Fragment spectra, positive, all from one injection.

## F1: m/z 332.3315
- big peaks (> 50 %): 332.3315 [C23H42N+ (precursor)]
- mid-size peaks (15–50 %): 91.0544 [C7H7+], 240.2688 [C16H34N+ (C7H8 lost)]
- small peaks (≤ 15 %): 167.0706, 107.0493, 119.0858 [C9H11+], 93.0700 [C7H9+]
ID: [M]+ of C23H42N: Benzyl-dimethyl-tetradecylammonium, CCCCCCCCCCCCCC[N+](C)(C)Cc1ccccc1, or an isomer much like it. Class: Benzene and substituted derivatives. (p = 0.92). RT 610 s.
Candidates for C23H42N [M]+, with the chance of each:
Benzyl-dimethyl-tetradecylammonium, CCCCCCCCCCCCCC[N+](C)(C)Cc1ccccc1 (92%)
something else (8%)

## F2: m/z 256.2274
- big peaks (> 50 %): 95.0857 [C7H11+], 203.1799 [C15H23+ (2 H2O + NH3 lost)], 97.1013 [C7H13+], 81.0702 [C6H9+], 83.0857 [C6H11+], 121.1014 [C9H13+]
- mid-size peaks (15–50 %): 221.1907 [C15H25O+ (H2O + NH3 lost)], 109.1012 [C8H13+], 123.1172 [C9H15+], 111.1168 [C8H15+], 256.2284 [C15H30NO2+ (precursor)], 133.0864, 107.0858 [C8H11+], 133.1017 [C10H13+], 139.1119 [C9H15O+], 89.0599, 119.0855 [C9H11+], 147.1174, 137.1325 [C10H17+], 93.0699 [C7H9+], 135.1168 [C10H15+], 239.1501
ID: The ion is C15H30NO2+. (p = 0.99). RT 603 s.

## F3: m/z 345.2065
- big peaks (> 50 %): 163.0756 [C10H11O2+], 236.1047 [C13H16O4+•], 313.1801 [C20H25O3+ (CH4O lost)]
- mid-size peaks (15–50 %): 133.0650 [C9H9O+], 259.1326 [C16H19O3+ (C5H10O lost)], 99.0442 [C5H7O2+], 193.0862 [C11H13O3+], 109.0649 [C7H9O+], 345.2057 [C21H29O4+ (precursor)], 107.0492 [C7H7O+], 105.0700 [C8H9+], 79.0545 [C6H7+], 91.0543 [C7H7+], 205.0861 [C12H13O3+], 101.0599 [C5H9O2+], 149.0965 [C10H13O+], 179.0704 [C10H11O3+], 121.0649 [C8H9O+], 133.1014 [C10H13+], 93.0700 [C7H9+], 131.0857 [C10H11+], 117.0701 [C9H9+]
ID: The ion is C21H29O4+. (p = 0.99). RT 615 s.

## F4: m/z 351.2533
- big peaks (> 50 %): 93.0700 [C7H9+], 107.0857 [C8H11+], 133.1014 [C10H13+], 135.1169 [C10H15+], 119.0857 [C9H11+], 105.0701 [C8H9+], 131.0857 [C10H11+], 135.0806 [C9H11O+], 91.0544 [C7H7+]
- mid-size peaks (15–50 %): 95.0857 [C7H11+], 147.1170 [C11H15+], 149.0963 [C10H13O+], 81.0702 [C6H9+], 79.0545 [C6H7+], 117.0700 [C9H9+], 121.1013 [C9H13+], 145.1013 [C11H13+], 109.1012 [C8H13+], 171.1168 [C13H15+], 159.1171 [C12H15+], 241.1956 [C18H25+], 173.1327 [C13H17+]
ID: Ion C21H35O4+, likely [M+H]+ of C21H34O4; structure open. (p = 0.96). RT 609 s.

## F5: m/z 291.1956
- big peaks (> 50 %): 273.1853 [C18H25O2+ (H2O lost)], 119.0857 [C9H11+], 131.0857 [C10H11+], 91.0544 [C7H7+], 147.0806 [C10H11O+], 145.1014 [C11H13+], 81.0702 [C6H9+]
- mid-size peaks (15–50 %): 97.1013 [C7H13+], 125.0963 [C8H13O+], 79.0545 [C6H7+], 143.0857 [C11H11+], 107.0856 [C8H11+], 105.0700 [C8H9+], 93.0700 [C7H9+], 117.0700 [C9H9+], 163.0756, 109.1013 [C8H13+], 189.1124, 95.0856 [C7H11+], 291.1964 [C18H27O3+ (precursor)], 83.0858 [C6H11+], 157.1014 [C12H13+]
ID: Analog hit: FA 18:2;O3 | [M+H-2H2O]+ | delta -2.0157 | -H2. That gives C18H27O3+. The formula is firmer than the structure. RT 599 s.

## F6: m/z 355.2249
- big peaks (> 50 %): 199.0732 [C6H16O5P+]
- mid-size peaks (15–50 %): 98.9843 [H4O4P+], 255.1359 [C10H24O5P+], 101.0962 [C6H13O+], 83.0858 [C6H11+]
- small peaks (≤ 15 %): 143.0106 [C2H8O5P+], 299.1624 [C12H28O6P+ (C4H8 lost)], 355.2256 [C16H36O6P+ (precursor)], 109.1013 [C8H13+], 125.0001 [C2H6O4P+]
ID: Ion C16H36O6P+, likely [M+H]+ of C16H35O6P; structure open. Class: Organic phosphoric acids and derivatives. (p = 0.98). RT 617 s.
Candidates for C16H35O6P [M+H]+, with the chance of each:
CCCCOCCOP(=O)(OCCCC)OCCOCCCC (in silico) (22%)
something else (78%)

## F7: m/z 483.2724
- big peaks (> 50 %): 155.0107 [C3H8O5P+], 117.0548 [C5H9O3+]
- mid-size peaks (15–50 %): 253.0476 [C8H14O7P+], 311.2585 [C19H35O3+], 197.0212 [C5H10O6P+], 98.9843 [H4O4P+]
- small peaks (≤ 15 %): 137.0001 [C3H6O4P+]
ID: Lipid LPG 16:1 (C22H43O9P, [M+H]+); chains and positions are not fixed. (p = 0.96). RT 604 s.

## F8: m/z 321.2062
- big peaks (> 50 %): 289.1801 [C18H25O3+ (CH4O lost)]
- mid-size peaks (15–50 %): 321.2069 [C19H29O4+ (precursor)], 159.0807 [C11H11O+], 125.0945, 97.0996, 271.1696 [C18H23O2+ (CH6O2 lost)], 135.0788, 219.1382 [C14H19O2+], 107.0839, 233.1540 [C15H21O2+ (C4H8O2 lost)]
- small peaks (≤ 15 %): 203.1277 [C10H19O4+], 119.0839, 153.0911 [C9H13O2+], 79.0530, 187.0754, 93.0684, 191.1433 [C13H19O+], 253.1591 [C18H21O+ (CH8O3 lost)], 215.1431 [C15H19O+], 81.0686, 131.0839, 137.0945
ID: The ion is C19H29O4+. Possibly formed in the source. (p = 1.00). RT 600 s.

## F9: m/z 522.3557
- big peaks (> 50 %): 184.0736 [C5H15NO4P+], 104.1071 [C5H14NO+]
- mid-size peaks (15–50 %): 522.3560 [C26H53NO7P+ (precursor)], 86.0966 [C5H12N+]
- small peaks (≤ 15 %): 504.3457 [C26H51NO6P+ (H2O lost)], 125.0000 [C2H6O4P+]
ID: Fragments are those of a lysophosphatidylcholine. Mass fits LPC 18:1, C26H52NO7P, as [M+H]+. Double-bond position and branching are not determined. RT 611 s.

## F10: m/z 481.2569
- big peaks (> 50 %): 309.2429 [C19H33O3+]
- mid-size peaks (15–50 %): 95.0856 [C7H11+], 81.0702 [C6H9+]
- small peaks (≤ 15 %): 109.1013 [C8H13+], 83.0858 [C6H11+], 111.0442 [C6H7O2+], 155.0107 [C3H8O5P+], 123.1171 [C9H15+], 97.1013 [C7H13+]
ID: Lipid LPG 16:2 (C22H41O9P, [M+H]+); chains and positions are not fixed. (p = 0.91). RT 615 s.

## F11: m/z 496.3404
- big peaks (> 50 %): 184.0734 [C5H15NO4P+], 104.1070 [C5H14NO+]
- mid-size peaks (15–50 %): 86.0966 [C5H12N+], 496.3402 [C24H51NO7P+ (precursor)]
- small peaks (≤ 15 %): 478.3297 [C24H49NO6P+ (H2O lost)], 124.9999 [C2H6O4P+]
ID: Lipid: LPC 16:0 (C24H50NO7P, [M+H]+). RT 602 s.

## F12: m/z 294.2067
- big peaks (> 50 %): 221.1176 [C13H17O3+ (C4H11N lost)]
- mid-size peaks (15–50 %): 203.1068, 161.0963 [C11H13O+], 165.0548 [C9H9O3+]
- small peaks (≤ 15 %): 175.1118 [C12H15O+], 179.1070 [C11H15O2+]
ID: The ion is C17H28NO3+. Class: Benzene and substituted derivatives. (p = 1.00). RT 618 s.

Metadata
Source given for the study: Ocean Environmental Samples
Instrument: Q Exactive
Method: Q Exactive
Dataset: 220420 EcoHABMBARI0421 EnvMetabOrbi
